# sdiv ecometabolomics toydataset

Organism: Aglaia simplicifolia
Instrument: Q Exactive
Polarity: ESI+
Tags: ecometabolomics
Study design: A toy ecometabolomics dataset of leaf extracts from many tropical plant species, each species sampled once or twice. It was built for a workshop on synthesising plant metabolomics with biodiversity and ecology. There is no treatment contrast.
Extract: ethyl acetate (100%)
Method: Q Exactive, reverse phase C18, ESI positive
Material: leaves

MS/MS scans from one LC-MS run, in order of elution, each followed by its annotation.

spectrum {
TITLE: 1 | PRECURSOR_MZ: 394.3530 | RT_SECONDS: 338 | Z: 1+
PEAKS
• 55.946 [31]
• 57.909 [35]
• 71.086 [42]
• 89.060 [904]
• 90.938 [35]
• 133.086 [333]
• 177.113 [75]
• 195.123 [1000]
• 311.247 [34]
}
Likely formula C21H44O5 ([M+NH4]+, ion C21H48NO5+). Class: Organooxygen compounds. Estimated probability 0.97.
Fragment ions: 195.123 C8H19O5+; 71.086 C5H11+
Possible structures for C21H44O5 [M+NH4]+ (probability): 2-[2-[2-(2-tridecoxyethoxy)ethoxy]ethoxy]ethanol, CCCCCCCCCCCCCOCCOCCOCCOCCO, p=9%; 2-[2-[2-(2-tridecan-7-yloxyethoxy)ethoxy]ethoxy]ethanol, CCCCCCC(CCCCCC)OCCOCCOCCOCCO, p=6%; CCCCCCCCCCCC(C)OCCOCCOCCOCCO (in silico), p=4%; other, p=81%

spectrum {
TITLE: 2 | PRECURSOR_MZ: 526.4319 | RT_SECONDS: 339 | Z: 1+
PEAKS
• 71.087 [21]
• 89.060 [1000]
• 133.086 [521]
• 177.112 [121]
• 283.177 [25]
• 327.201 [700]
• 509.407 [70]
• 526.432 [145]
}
Likely formula C27H56O8 ([M+NH4]+, ion C27H60NO8+). Class: Organooxygen compounds. Estimated probability 0.99.
Fragment ions: 526.432 precursor; 509.407 C27H57O8+; 327.201 C14H31O8+
Possible structures for C27H56O8 [M+NH4]+ (probability): CCCCCCCCCCCCCOCCOCCOCCOCCOCCOCCOCCO, p=19%; CCCCCCCCCCCC(C)OCCOCCOCCOCCOCCOCCOCCO (in silico), p=10%; other, p=71%

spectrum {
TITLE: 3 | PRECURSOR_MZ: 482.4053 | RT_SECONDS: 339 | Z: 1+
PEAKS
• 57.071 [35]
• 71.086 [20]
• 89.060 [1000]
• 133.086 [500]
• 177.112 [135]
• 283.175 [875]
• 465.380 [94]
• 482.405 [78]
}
Likely formula C25H52O7 ([M+NH4]+, ion C25H56NO7+). Class: Organooxygen compounds. Estimated probability 0.92.
Fragment ions: 482.405 precursor; 465.380 C25H53O7+; 283.175 C12H27O7+
Possible structures for C25H52O7 [M+NH4]+ (probability): CCCCCCCCCCCCCOCCOCCOCCOCCOCCOCCO, p=28%; CCCCCCCCCCCC(C)OCCOCCOCCOCCOCCOCCO (in silico), p=6%; other, p=66%

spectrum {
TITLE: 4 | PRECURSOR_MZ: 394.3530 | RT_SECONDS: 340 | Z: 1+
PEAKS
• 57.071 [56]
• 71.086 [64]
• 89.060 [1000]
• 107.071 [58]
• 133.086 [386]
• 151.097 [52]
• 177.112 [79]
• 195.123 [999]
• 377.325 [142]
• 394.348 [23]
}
Likely formula C21H44O5 ([M+NH4]+, ion C21H48NO5+). Class: Organooxygen compounds. Estimated probability 0.97.
Fragment ions: 195.123 C8H19O5+; 151.097 C6H15O4+; 107.071 C4H11O3+; 71.086 C5H11+; 57.071 C4H9+
Possible structures for C21H44O5 [M+NH4]+ (probability): 2-[2-[2-(2-tridecoxyethoxy)ethoxy]ethoxy]ethanol, CCCCCCCCCCCCCOCCOCCOCCOCCO, p=30%; 2-[2-[2-[2-(11-methyldodecoxy)ethoxy]ethoxy]ethoxy]ethanol, CC(C)CCCCCCCCCCOCCOCCOCCOCCO, p=5%; other, p=65%

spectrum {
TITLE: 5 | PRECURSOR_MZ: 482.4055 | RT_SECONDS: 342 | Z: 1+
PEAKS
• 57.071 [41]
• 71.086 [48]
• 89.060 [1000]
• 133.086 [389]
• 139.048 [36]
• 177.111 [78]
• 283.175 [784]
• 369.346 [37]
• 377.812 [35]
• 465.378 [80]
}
Likely formula C25H52O7 ([M+NH4]+, ion C25H56NO7+). Class: Organooxygen compounds. Estimated probability 0.91.
Fragment ions: 283.175 C12H27O7+; 71.086 C5H11+; 57.071 C4H9+
Possible structures for C25H52O7 [M+NH4]+ (probability): CCCCCCCCCCCCCOCCOCCOCCOCCOCCOCCO, p=28%; CCCCCCCCCCCC(C)OCCOCCOCCOCCOCCOCCO (in silico), p=6%; other, p=66%

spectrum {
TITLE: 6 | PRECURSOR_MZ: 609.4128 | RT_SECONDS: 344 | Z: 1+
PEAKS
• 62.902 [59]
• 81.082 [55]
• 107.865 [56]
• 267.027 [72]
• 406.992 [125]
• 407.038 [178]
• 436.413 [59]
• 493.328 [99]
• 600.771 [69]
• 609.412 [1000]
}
Not annotated.

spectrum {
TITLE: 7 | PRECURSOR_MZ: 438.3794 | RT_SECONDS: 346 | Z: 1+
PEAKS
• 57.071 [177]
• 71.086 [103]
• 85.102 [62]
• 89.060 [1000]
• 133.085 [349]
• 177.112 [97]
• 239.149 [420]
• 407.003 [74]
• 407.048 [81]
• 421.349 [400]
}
Likely formula C23H48O6 ([M+NH4]+, ion C23H52NO6+). Class: Organooxygen compounds. Estimated probability 0.96.
Fragment ions: 239.149 C10H23O6+; 85.102 C6H13+; 71.086 C5H11+; 57.071 C4H9+
Possible structures for C23H48O6 [M+NH4]+ (probability): 2-[2-[2-[2-(2-tridecoxyethoxy)ethoxy]ethoxy]ethoxy]ethanol, CCCCCCCCCCCCCOCCOCCOCCOCCOCCO, p=30%; other, p=70%

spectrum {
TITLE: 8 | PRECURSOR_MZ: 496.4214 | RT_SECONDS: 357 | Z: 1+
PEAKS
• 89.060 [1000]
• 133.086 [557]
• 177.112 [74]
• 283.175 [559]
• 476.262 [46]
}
Likely formula C26H54O7 ([M+NH4]+, ion C26H58NO7+). Class: Organooxygen compounds. Estimated probability 0.92.
Fragment ions: 283.175 C12H27O7+
Possible structures for C26H54O7 [M+NH4]+ (probability): 3,6,9,12,15,18-Hexaoxadotriacontan-1-ol, CCCCCCCCCCCCCCOCCOCCOCCOCCOCCOCCO, p=30%; CCCCCCCCCCCCC(C)OCCOCCOCCOCCOCCOCCO (in silico), p=7%; other, p=63%

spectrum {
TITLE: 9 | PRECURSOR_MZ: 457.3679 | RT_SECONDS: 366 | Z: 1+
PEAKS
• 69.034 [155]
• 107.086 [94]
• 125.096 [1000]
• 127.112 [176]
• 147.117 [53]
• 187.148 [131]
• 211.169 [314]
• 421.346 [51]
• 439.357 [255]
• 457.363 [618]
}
Unknown.

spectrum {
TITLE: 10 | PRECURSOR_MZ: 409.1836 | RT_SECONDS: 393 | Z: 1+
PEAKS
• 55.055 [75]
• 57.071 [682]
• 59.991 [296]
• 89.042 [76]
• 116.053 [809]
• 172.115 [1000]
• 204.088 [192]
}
No confident match or formula.

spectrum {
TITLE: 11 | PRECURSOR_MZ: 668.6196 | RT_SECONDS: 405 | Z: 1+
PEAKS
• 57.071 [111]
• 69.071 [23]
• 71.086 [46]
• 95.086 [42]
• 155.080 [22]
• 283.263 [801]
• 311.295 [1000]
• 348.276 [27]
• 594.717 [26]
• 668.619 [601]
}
Ion formula probably C41H82NO5+.
Fragment ions: 668.619 precursor; 311.295 C20H39O2+; 283.263 C18H35O2+; 95.086 C7H11+; 71.086 C5H11+; 57.071 C4H9+

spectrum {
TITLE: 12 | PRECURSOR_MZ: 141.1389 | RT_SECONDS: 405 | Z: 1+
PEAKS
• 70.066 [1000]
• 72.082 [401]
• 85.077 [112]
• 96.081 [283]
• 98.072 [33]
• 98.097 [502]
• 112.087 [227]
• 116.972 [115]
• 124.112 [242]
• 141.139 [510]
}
Composition C8H17N2+; not identified further. Estimated probability 0.99.
Fragment ions: 141.139 precursor; 124.112 C8H14N+; 98.097 C6H12N+; 96.081 C6H10N+; 85.077 C4H9N2+; 72.082 C4H10N+; 70.066 C4H8N+

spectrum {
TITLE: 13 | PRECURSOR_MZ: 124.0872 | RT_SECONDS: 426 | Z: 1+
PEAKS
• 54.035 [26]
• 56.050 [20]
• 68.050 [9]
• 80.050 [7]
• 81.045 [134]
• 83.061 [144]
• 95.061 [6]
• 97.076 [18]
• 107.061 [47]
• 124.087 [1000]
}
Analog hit: 5-methylcytosine | Cc1c[nH]c(=O)nc1N | [M+H]+ | delta -1.9793 | +CH2 -O. 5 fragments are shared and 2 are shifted. Formula C6H9N3, [M+H]+. The scaffold is a hypothesis.
Fragment ions: 124.087 precursor; 107.061 C6H7N2+; 83.061 C4H7N2+; 81.045 C4H5N2+; 80.050 C5H6N+; 56.050 C3H6N+; 54.035 C3H4N+

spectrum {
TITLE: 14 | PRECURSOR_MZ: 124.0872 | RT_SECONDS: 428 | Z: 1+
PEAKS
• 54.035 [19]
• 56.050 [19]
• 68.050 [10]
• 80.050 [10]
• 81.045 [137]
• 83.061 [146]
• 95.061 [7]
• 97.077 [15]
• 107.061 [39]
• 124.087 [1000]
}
Composition C6H10N3+; not identified further. Estimated probability 1.00.
Fragment ions: 124.087 precursor; 107.061 C6H7N2+; 97.077 C5H9N2+; 95.061 C5H7N2+; 83.061 C4H7N2+; 81.045 C4H5N2+; 80.050 C5H6N+; 68.050 C4H6N+; 56.050 C3H6N+; 54.035 C3H4N+

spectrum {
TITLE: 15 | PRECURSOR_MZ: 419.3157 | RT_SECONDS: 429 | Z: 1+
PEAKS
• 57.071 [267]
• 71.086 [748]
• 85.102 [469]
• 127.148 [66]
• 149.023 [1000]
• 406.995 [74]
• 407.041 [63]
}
Ion C26H43O4+; neutral C26H42O4, RDBE 6; structure open.
Fragment ions: 149.023 C8H5O3+; 127.148 C9H19+; 85.102 C6H13+; 71.086 C5H11+; 57.071 C4H9+

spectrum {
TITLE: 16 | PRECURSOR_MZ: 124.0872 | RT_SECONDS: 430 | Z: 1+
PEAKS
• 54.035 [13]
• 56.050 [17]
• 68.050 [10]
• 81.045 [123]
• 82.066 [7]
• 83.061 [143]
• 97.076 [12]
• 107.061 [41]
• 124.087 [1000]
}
Composition C6H10N3+; not identified further. Estimated probability 1.00.
Fragment ions: 124.087 precursor; 107.061 C6H7N2+; 97.076 C5H9N2+; 83.061 C4H7N2+; 82.066 C5H8N+; 81.045 C4H5N2+; 68.050 C4H6N+; 56.050 C3H6N+; 54.035 C3H4N+

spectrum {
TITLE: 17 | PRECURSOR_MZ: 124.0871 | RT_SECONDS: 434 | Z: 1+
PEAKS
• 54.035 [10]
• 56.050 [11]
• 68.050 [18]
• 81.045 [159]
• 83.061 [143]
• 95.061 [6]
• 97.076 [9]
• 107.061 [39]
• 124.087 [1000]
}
Composition C6H10N3+; not identified further. Estimated probability 1.00.
Fragment ions: 124.087 precursor; 107.061 C6H7N2+; 97.076 C5H9N2+; 83.061 C4H7N2+; 81.045 C4H5N2+; 68.050 C4H6N+; 56.050 C3H6N+; 54.035 C3H4N+

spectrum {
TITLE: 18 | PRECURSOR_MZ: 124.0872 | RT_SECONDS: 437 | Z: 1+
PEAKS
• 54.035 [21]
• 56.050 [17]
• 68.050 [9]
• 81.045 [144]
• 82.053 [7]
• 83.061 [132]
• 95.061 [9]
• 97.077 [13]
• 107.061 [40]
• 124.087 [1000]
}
Composition C6H10N3+; not identified further. Estimated probability 1.00.
Fragment ions: 124.087 precursor; 107.061 C6H7N2+; 97.077 C5H9N2+; 95.061 C5H7N2+; 83.061 C4H7N2+; 81.045 C4H5N2+; 68.050 C4H6N+; 56.050 C3H6N+; 54.035 C3H4N+

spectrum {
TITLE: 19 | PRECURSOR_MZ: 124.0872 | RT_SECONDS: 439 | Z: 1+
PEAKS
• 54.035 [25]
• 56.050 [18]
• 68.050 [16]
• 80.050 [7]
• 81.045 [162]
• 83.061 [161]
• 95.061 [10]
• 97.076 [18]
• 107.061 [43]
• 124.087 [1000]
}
Composition C6H10N3+; not identified further. Estimated probability 1.00.
Fragment ions: 124.087 precursor; 107.061 C6H7N2+; 97.076 C5H9N2+; 95.061 C5H7N2+; 83.061 C4H7N2+; 81.045 C4H5N2+; 80.050 C5H6N+; 68.050 C4H6N+; 56.050 C3H6N+; 54.035 C3H4N+

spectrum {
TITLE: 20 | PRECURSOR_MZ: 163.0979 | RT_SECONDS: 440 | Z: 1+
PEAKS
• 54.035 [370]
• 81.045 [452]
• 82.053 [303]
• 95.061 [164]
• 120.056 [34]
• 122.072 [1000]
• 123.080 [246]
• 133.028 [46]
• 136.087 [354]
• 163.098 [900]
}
Composition C8H11N4+; not identified further. Estimated probability 1.00.
Fragment ions: 163.098 precursor; 136.087 C7H10N3+; 123.080 C6H9N3+•; 122.072 C6H8N3+; 95.061 C5H7N2+; 81.045 C4H5N2+; 54.035 C3H4N+

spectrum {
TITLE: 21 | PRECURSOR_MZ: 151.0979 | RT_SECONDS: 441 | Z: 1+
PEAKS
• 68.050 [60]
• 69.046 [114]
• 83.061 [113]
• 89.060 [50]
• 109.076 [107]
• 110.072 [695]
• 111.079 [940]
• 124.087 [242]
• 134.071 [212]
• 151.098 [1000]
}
Composition C7H11N4+; not identified further. Estimated probability 0.99.
Fragment ions: 151.098 precursor; 134.071 C7H8N3+; 124.087 C6H10N3+; 110.072 C5H8N3+; 109.076 C6H9N2+; 83.061 C4H7N2+; 69.046 C3H5N2+; 68.050 C4H6N+

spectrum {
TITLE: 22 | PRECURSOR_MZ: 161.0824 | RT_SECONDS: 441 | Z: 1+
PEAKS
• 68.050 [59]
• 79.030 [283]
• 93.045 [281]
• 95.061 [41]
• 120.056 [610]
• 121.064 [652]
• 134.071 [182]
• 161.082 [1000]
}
Composition C8H9N4+; not identified further. Estimated probability 1.00.
Fragment ions: 161.082 precursor; 134.071 C7H8N3+; 121.064 C6H7N3+•; 120.056 C6H6N3+; 95.061 C5H7N2+; 93.045 C5H5N2+; 79.030 C4H3N2+; 68.050 C4H6N+

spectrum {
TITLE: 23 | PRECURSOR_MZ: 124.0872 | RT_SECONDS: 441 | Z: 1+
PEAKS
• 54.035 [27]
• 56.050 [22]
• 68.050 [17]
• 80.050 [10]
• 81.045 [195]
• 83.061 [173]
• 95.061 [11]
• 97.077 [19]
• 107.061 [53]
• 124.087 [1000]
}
Composition C6H10N3+; not identified further. Estimated probability 1.00.
Fragment ions: 124.087 precursor; 107.061 C6H7N2+; 97.077 C5H9N2+; 95.061 C5H7N2+; 83.061 C4H7N2+; 81.045 C4H5N2+; 80.050 C5H6N+; 68.050 C4H6N+; 56.050 C3H6N+; 54.035 C3H4N+

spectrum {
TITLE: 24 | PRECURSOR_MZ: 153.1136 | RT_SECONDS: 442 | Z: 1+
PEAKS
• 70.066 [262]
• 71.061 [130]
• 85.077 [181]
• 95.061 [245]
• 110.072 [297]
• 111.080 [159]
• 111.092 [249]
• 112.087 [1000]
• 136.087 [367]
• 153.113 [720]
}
Composition C7H13N4+; not identified further. Estimated probability 1.00.
Fragment ions: 153.113 precursor; 136.087 C7H10N3+; 112.087 C5H10N3+; 111.092 C6H11N2+; 110.072 C5H8N3+; 95.061 C5H7N2+; 85.077 C4H9N2+; 71.061 C3H7N2+; 70.066 C4H8N+

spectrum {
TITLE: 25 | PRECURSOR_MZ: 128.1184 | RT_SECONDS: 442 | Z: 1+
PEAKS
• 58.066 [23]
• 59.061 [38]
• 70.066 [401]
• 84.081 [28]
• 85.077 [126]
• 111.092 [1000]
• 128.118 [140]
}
Composition C6H14N3+; not identified further. Estimated probability 1.00.
Fragment ions: 128.118 precursor; 111.092 C6H11N2+; 85.077 C4H9N2+; 70.066 C4H8N+
Possible structures for C6H13N3 [M+H]+ (probability): (2-methyl-1,4,5,6-tetrahydropyrimidin-6-yl)methanamine, CC1=NCCC(CN)N1, p=13%; 3-(3-aminopropylamino)propanenitrile, N#CCCNCCCN, p=6%; other, p=81%

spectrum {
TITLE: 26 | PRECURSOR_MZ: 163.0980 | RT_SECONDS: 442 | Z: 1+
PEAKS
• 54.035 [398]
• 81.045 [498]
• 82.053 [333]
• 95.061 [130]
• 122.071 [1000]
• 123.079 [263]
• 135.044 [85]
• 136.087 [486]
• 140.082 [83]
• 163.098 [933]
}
Composition C8H11N4+; not identified further. Estimated probability 1.00.
Fragment ions: 163.098 precursor; 136.087 C7H10N3+; 123.079 C6H9N3+•; 122.071 C6H8N3+; 95.061 C5H7N2+; 81.045 C4H5N2+; 54.035 C3H4N+

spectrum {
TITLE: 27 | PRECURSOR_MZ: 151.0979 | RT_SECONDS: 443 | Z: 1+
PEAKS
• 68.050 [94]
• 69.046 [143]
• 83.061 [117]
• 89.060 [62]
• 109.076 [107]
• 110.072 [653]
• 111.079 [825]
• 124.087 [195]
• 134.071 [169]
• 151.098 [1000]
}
Composition C7H11N4+; not identified further. Estimated probability 0.99.
Fragment ions: 151.098 precursor; 134.071 C7H8N3+; 124.087 C6H10N3+; 110.072 C5H8N3+; 109.076 C6H9N2+; 83.061 C4H7N2+; 69.046 C3H5N2+; 68.050 C4H6N+

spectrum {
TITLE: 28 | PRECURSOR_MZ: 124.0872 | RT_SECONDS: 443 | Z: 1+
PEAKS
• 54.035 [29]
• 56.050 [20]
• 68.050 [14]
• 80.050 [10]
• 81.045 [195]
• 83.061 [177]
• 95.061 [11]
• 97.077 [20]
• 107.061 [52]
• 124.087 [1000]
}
Composition C6H10N3+; not identified further. Estimated probability 1.00.
Fragment ions: 124.087 precursor; 107.061 C6H7N2+; 97.077 C5H9N2+; 95.061 C5H7N2+; 83.061 C4H7N2+; 81.045 C4H5N2+; 80.050 C5H6N+; 68.050 C4H6N+; 56.050 C3H6N+; 54.035 C3H4N+

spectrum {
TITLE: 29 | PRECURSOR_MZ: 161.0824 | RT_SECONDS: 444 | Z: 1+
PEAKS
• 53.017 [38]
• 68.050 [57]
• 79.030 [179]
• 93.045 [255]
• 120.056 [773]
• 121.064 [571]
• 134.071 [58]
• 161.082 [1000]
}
Composition C8H9N4+; not identified further. Estimated probability 1.00.
Fragment ions: 161.082 precursor; 134.071 C7H8N3+; 121.064 C6H7N3+•; 120.056 C6H6N3+; 93.045 C5H5N2+; 79.030 C4H3N2+; 68.050 C4H6N+

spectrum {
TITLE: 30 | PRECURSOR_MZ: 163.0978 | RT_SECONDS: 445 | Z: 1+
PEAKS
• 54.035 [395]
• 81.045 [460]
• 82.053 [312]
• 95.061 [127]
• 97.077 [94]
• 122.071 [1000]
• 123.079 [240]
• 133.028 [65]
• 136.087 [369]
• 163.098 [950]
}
Composition C8H11N4+; not identified further. Estimated probability 1.00.
Fragment ions: 163.098 precursor; 136.087 C7H10N3+; 123.079 C6H9N3+•; 122.071 C6H8N3+; 97.077 C5H9N2+; 95.061 C5H7N2+; 81.045 C4H5N2+; 54.035 C3H4N+

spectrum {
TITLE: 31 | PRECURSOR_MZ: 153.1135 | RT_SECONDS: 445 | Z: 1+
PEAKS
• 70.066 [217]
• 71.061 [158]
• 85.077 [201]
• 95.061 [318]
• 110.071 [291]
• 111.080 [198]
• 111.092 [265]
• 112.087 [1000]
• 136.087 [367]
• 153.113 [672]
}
Composition C7H13N4+; not identified further. Estimated probability 1.00.
Fragment ions: 153.113 precursor; 136.087 C7H10N3+; 112.087 C5H10N3+; 111.092 C6H11N2+; 110.071 C5H8N3+; 95.061 C5H7N2+; 85.077 C4H9N2+; 71.061 C3H7N2+; 70.066 C4H8N+

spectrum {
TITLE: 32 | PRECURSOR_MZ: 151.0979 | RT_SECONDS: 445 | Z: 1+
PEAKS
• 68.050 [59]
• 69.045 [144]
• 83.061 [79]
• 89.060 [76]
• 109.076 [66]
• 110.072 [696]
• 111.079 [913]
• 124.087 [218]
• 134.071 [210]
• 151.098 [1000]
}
Composition C7H11N4+; not identified further. Estimated probability 0.99.
Fragment ions: 151.098 precursor; 134.071 C7H8N3+; 124.087 C6H10N3+; 110.072 C5H8N3+; 109.076 C6H9N2+; 83.061 C4H7N2+; 69.045 C3H5N2+; 68.050 C4H6N+

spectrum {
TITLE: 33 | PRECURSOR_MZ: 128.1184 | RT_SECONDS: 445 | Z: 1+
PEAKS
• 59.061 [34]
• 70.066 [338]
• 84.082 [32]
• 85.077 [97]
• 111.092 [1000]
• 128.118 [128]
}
Composition C6H14N3+; not identified further. Estimated probability 1.00.
Fragment ions: 128.118 precursor; 111.092 C6H11N2+; 85.077 C4H9N2+; 70.066 C4H8N+
Possible structures for C6H13N3 [M+H]+ (probability): (2-methyl-1,4,5,6-tetrahydropyrimidin-6-yl)methanamine, CC1=NCCC(CN)N1, p=13%; 3-(3-aminopropylamino)propanenitrile, N#CCCNCCCN, p=6%; other, p=81%

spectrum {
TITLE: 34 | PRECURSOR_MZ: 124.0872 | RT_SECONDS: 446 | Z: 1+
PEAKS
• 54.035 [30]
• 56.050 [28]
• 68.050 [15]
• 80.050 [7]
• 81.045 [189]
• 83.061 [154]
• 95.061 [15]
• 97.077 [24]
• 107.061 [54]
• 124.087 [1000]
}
Composition C6H10N3+; not identified further. Estimated probability 1.00.
Fragment ions: 124.087 precursor; 107.061 C6H7N2+; 97.077 C5H9N2+; 95.061 C5H7N2+; 83.061 C4H7N2+; 81.045 C4H5N2+; 68.050 C4H6N+; 56.050 C3H6N+; 54.035 C3H4N+

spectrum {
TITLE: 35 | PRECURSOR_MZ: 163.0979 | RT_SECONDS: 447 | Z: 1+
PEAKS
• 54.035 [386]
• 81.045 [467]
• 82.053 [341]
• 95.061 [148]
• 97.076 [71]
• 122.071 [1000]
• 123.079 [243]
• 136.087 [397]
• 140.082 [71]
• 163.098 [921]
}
Composition C8H11N4+; not identified further. Estimated probability 1.00.
Fragment ions: 163.098 precursor; 136.087 C7H10N3+; 123.079 C6H9N3+•; 122.071 C6H8N3+; 97.076 C5H9N2+; 95.061 C5H7N2+; 81.045 C4H5N2+; 54.035 C3H4N+

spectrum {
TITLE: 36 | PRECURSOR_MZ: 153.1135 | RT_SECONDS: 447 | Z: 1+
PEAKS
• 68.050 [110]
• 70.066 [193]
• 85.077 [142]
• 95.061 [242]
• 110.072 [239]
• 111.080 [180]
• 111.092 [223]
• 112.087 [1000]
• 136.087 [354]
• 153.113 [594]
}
Composition C7H13N4+; not identified further. Estimated probability 1.00.
Fragment ions: 153.113 precursor; 136.087 C7H10N3+; 112.087 C5H10N3+; 111.092 C6H11N2+; 110.072 C5H8N3+; 95.061 C5H7N2+; 85.077 C4H9N2+; 70.066 C4H8N+; 68.050 C4H6N+

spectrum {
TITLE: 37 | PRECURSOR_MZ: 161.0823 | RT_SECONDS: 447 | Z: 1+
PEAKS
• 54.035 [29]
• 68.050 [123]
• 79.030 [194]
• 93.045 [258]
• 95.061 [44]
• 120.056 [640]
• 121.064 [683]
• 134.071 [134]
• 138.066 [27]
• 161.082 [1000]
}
Composition C8H9N4+; not identified further. Estimated probability 1.00.
Fragment ions: 161.082 precursor; 134.071 C7H8N3+; 121.064 C6H7N3+•; 120.056 C6H6N3+; 95.061 C5H7N2+; 93.045 C5H5N2+; 79.030 C4H3N2+; 68.050 C4H6N+; 54.035 C3H4N+

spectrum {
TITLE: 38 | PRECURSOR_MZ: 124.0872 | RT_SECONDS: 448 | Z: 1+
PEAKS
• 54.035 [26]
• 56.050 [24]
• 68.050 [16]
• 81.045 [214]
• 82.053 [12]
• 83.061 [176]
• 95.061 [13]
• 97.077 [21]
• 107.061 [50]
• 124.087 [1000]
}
Composition C6H10N3+; not identified further. Estimated probability 1.00.
Fragment ions: 124.087 precursor; 107.061 C6H7N2+; 97.077 C5H9N2+; 95.061 C5H7N2+; 83.061 C4H7N2+; 81.045 C4H5N2+; 68.050 C4H6N+; 56.050 C3H6N+; 54.035 C3H4N+
